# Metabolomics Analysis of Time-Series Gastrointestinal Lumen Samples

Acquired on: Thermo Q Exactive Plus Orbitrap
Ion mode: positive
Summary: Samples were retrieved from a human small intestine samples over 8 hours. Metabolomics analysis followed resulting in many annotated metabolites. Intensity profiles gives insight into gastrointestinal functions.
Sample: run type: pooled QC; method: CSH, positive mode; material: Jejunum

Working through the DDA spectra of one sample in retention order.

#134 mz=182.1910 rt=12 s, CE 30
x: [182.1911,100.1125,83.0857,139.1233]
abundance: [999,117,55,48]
label: ["precursor","C6H14N+ loss of C6H10","C6H11+ loss of C6H13N",null]
Result: The ion is C12H24N+. Estimated probability 1.00.

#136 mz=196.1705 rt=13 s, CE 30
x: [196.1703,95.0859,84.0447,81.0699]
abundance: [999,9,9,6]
label: ["precursor","C7H11+ loss of C5H11NO","C4H6NO+ loss of C8H16","C6H9+ loss of C6H13NO"]
Result: The ion is C12H22NO+. Estimated probability 1.00.

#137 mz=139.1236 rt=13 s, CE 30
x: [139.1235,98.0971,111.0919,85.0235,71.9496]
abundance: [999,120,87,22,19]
label: ["precursor","C6H12N+ loss of C2H3N","C6H11N2+ loss of C2H4",null,null]
Result: The ion is C8H15N2+. Estimated probability 0.99.

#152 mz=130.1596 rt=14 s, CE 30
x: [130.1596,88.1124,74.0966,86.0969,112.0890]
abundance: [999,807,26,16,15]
label: ["precursor","C5H14N+ loss of C3H6",null,null,null]
Result: The ion is C8H20N+. Class: Organonitrogen compounds. Estimated probability 1.00.

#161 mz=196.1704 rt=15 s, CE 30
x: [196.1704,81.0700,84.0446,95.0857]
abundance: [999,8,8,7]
label: ["precursor","C6H9+ loss of C6H13NO","C4H6NO+ loss of C8H16","C7H11+ loss of C5H11NO"]
Result: The ion is C12H22NO+. Estimated probability 1.00.

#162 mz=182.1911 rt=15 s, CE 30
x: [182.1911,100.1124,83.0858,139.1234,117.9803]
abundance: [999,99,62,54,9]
label: ["precursor","C6H14N+ loss of C6H10","C6H11+ loss of C6H13N",null,null]
Result: The ion is C12H24N+. Estimated probability 1.00.

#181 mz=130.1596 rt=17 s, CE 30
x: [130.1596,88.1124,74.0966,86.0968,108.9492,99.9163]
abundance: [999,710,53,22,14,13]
label: ["precursor","C5H14N+ loss of C3H6","C4H12N+ loss of C4H8",null,null,null]
Result: The ion is C8H20N+. Class: Organonitrogen compounds. Estimated probability 1.00.

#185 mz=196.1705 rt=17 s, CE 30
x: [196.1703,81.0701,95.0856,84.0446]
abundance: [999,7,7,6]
label: ["precursor","C6H9+ loss of C6H13NO","C7H11+ loss of C5H11NO","C4H6NO+ loss of C8H16"]
Result: The ion is C12H22NO+. Estimated probability 1.00.

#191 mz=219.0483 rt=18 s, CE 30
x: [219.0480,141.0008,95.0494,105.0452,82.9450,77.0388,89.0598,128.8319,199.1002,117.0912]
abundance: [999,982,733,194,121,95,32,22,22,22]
label: ["precursor","C6H5O2S+ loss of C6H6","C6H7O+ loss of C6H4OS",null,null,"C6H5+ loss of C6H6O2S",null,null,null,null]
Result: The ion is C12H11O2S+. Class: Benzene and substituted derivatives. Estimated probability 1.00.

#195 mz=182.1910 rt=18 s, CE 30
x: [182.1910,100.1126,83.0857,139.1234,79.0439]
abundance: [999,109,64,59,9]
label: ["precursor","C6H14N+ loss of C6H10","C6H11+ loss of C6H13N",null,null]
Result: The ion is C12H24N+. Estimated probability 1.00.

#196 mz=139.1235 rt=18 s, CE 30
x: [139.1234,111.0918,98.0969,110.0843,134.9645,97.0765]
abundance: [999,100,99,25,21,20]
label: ["precursor","C6H11N2+ loss of C2H4","C6H12N+ loss of C2H3N",null,null,"C5H9N2+ loss of C3H6"]
Result: The ion is C8H15N2+. Estimated probability 1.00.

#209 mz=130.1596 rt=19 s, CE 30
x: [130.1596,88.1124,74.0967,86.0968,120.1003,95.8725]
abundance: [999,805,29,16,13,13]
label: ["precursor","C5H14N+ loss of C3H6",null,null,null,null]
Result: The ion is C8H20N+. Class: Organonitrogen compounds. Estimated probability 1.00.

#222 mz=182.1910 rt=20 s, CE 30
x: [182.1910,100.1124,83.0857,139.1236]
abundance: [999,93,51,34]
label: ["precursor","C6H14N+ loss of C6H10","C6H11+ loss of C6H13N",null]
Result: The ion is C12H24N+. Estimated probability 1.00.

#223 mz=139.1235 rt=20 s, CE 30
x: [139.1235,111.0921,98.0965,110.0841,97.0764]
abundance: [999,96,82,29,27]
label: ["precursor","C6H11N2+ loss of C2H4","C6H12N+ loss of C2H3N",null,"C5H9N2+ loss of C3H6"]
Result: The ion is C8H15N2+. Estimated probability 1.00.

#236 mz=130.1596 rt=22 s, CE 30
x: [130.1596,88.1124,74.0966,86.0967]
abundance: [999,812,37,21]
label: ["precursor","C5H14N+ loss of C3H6","C4H12N+ loss of C4H8",null]
Result: The ion is C8H20N+. Class: Organonitrogen compounds. Estimated probability 1.00.

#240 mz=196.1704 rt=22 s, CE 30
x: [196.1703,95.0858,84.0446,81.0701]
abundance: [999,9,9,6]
label: ["precursor","C7H11+ loss of C5H11NO","C4H6NO+ loss of C8H16","C6H9+ loss of C6H13NO"]
Result: The ion is C12H22NO+. Estimated probability 1.00.

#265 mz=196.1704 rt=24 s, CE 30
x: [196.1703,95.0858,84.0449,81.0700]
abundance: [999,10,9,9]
label: ["precursor","C7H11+ loss of C5H11NO","C4H6NO+ loss of C8H16","C6H9+ loss of C6H13NO"]
Result: The ion is C12H22NO+. Estimated probability 1.00.

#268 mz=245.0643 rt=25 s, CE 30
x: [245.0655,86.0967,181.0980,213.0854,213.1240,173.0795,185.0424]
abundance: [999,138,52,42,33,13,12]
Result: Unknown.

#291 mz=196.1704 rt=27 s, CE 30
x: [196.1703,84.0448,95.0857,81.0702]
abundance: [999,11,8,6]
label: ["precursor","C4H6NO+ loss of C8H16","C7H11+ loss of C5H11NO","C6H9+ loss of C6H13NO"]
Result: The ion is C12H22NO+. Estimated probability 1.00.

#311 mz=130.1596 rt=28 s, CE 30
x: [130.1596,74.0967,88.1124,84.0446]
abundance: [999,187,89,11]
label: ["precursor","C4H12N+ loss of C4H8","C5H14N+ loss of C3H6",null]
Result: The ion is C8H20N+. Class: Organonitrogen compounds. Estimated probability 1.00.
